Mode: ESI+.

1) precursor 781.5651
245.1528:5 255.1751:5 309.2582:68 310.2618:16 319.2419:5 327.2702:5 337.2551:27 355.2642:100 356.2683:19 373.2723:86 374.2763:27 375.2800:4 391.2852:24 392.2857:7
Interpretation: Neutral formula C24H38O4 ([2M+H]+); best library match 12-Ketolithocholic acid, SMILES CC(CCC(=O)O)C1CCC2C3CCC4CC(O)CCC4(C)C3CC(=O)C12C. tR 328 s.
Peaks: 391.2852 C24H39O4+ | 355.2642 C24H35O2+ | 337.2551 C24H33O+ | 327.2702 C23H35O+ | 309.2582 C23H33+ | 255.1751 C18H23O+

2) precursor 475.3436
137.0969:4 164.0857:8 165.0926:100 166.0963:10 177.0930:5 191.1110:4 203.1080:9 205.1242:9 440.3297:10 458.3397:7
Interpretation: Ion formula C29H47O5+; adduct and structure open. Likely class: Prenol lipids. Confidence 0.95. tR 518 s.
Peaks: 440.3297 C29H44O3+• | 205.1242 C13H17O2+ | 203.1080 C13H15O2+ | 177.0930 C11H13O2+ | 165.0926 C10H13O2+ | 137.0969 C9H13O+

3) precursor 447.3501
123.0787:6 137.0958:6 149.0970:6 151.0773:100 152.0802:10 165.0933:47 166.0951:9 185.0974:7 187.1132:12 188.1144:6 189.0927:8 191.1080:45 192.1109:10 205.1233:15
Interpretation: Ion C28H47O4+, likely [M+H]+ of C28H46O4; structure open. Confidence 0.93. tR 701 s.
Peaks: 205.1233 C13H17O2+ | 191.1080 C12H15O2+ | 189.0927 C12H13O2+ | 187.1132 C13H15O+ | 185.0974 C13H13O+ | 151.0773 C9H11O2+ | 149.0970 C10H13O+
Chance of each structure for C28H46O4 [M+H]+: 13'-Carboxy-gamma-tocopherol, Cc1c(O)cc2c(c1C)OC(C)(CCCC(C)CCCC(C)CCCC(C)C(=O)O)CC2 53% | CC1=C(C)C(=O)C(CCC(C)CCCC(C)CCCC(C)CCCC(C)C(=O)O)=CC1=O 11% | COc1cc(C)c2c(c1)CCC(C)(CCCC(C)CCCC(C)CCCC(C)C(=O)O)O2 3% | other 33%

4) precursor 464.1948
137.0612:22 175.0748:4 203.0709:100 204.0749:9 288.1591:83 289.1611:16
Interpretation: Ion formula C23H30NO9+; adduct and structure open. Confidence 1.00. tR 163 s.
Peaks: 203.0709 C12H11O3+ | 137.0612 C8H9O2+

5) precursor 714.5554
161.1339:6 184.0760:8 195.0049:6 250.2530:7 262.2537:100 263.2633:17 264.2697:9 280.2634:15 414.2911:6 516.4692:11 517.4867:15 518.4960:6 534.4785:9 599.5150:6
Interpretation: Lipid HexCer 34:2;O3 (C40H75NO9, [M+H]+); chains and positions are not fixed. Confidence 1.00. tR 847 s.
Peaks: 534.4785 C30H64NO6+ | 518.4960 C34H64NO2+ | 517.4867 C31H65O5+ | 264.2697 C18H34N+ | 262.2537 C18H32N+ | 184.0760 C12H10NO+ | 161.1339 C12H17+

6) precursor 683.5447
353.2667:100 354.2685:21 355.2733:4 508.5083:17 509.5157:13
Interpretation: Ion formula C38H76NaO8+; adduct and structure open. Confidence 0.92. tR 629 s.
Peaks: 353.2667 C19H38NaO4+

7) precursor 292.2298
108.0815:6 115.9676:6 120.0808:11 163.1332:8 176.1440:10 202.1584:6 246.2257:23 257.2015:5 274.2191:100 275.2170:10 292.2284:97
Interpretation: Ion C18H30NO2+, likely [M+H]+ of C18H29NO2; structure open. Confidence 0.98. tR 189 s.
Peaks: 292.2284 precursor | 274.2191 C18H28NO+ | 176.1440 C12H18N+ | 120.0808 C8H10N+ | 108.0815 C7H10N+

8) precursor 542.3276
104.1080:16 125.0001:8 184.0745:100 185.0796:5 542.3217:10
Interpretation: Fragments are those of a lysophosphatidylcholine. Mass fits LPC 20:5, C28H48NO7P, as [M+H]+. tR 361 s.
Peaks: 542.3217 precursor | 184.0745 C5H15NO4P+ | 125.0001 C2H6O4P+ | 104.1080 C5H14NO+

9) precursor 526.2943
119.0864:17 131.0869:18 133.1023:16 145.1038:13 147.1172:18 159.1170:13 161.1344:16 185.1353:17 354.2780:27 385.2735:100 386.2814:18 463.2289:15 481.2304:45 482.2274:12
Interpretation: Lipid: LPE 22:6 (C27H44NO7P, [M+H]+). tR 394 s.
Peaks: 463.2289 C25H36O6P+ | 161.1344 C12H17+ | 159.1170 C12H15+ | 147.1172 C11H15+ | 133.1023 C10H13+ | 131.0869 C10H11+ | 119.0864 C9H11+

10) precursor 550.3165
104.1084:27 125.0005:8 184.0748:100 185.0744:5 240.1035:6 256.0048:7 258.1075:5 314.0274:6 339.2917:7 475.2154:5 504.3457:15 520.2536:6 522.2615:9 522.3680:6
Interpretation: Ion formula C26H49NO9P+; adduct and structure open. Confidence 0.95. tR 449 s.
Peaks: 339.2917 C21H39O3+ | 240.1035 C15H14NO2+ | 184.0748 C5H15NO4P+ | 125.0005 C2H6O4P+ | 104.1084 C5H14NO+

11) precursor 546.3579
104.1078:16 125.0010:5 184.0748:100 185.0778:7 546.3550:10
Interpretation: Fragments are those of a lysophosphatidylcholine. Mass fits LPC 20:3, C28H52NO7P, as [M+H]+. tR 428 s.
Peaks: 546.3550 precursor | 184.0748 C5H15NO4P+ | 125.0010 C2H6O4P+ | 104.1078 C5H14NO+

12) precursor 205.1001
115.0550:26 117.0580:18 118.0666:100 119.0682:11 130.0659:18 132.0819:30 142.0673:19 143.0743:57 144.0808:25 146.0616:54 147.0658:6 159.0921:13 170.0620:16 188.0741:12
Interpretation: Ion formula C11H13N2O2+; adduct and structure open. Likely class: Indoles and derivatives. Confidence 0.92. tR 35 s.
Peaks: 170.0620 C11H8NO+ | 159.0921 C10H11N2+ | 146.0616 C9H8NO+ | 144.0808 C10H10N+ | 143.0743 C10H9N+• | 132.0819 C9H10N+ | 130.0659 C9H8N+ | 118.0666 C8H8N+ | 117.0580 C8H7N+• | 115.0550 C9H7+
Chance of each structure for C11H12N2O2 [M+H]+: Tryptophan, NC(Cc1c[nH]c2ccccc12)C(=O)O 23% | other 77%

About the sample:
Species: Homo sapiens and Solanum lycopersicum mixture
MS platform: maXis
Study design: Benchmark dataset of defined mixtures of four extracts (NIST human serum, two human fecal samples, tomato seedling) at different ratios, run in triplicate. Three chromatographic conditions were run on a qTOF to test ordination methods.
This injection: extract: 70/30 methanol/water, SPE Oasis HLB; material: mixture of human serum (NIST SRM 1950), human fecal extracts and tomato seedling extract; serum percent: 75
Project: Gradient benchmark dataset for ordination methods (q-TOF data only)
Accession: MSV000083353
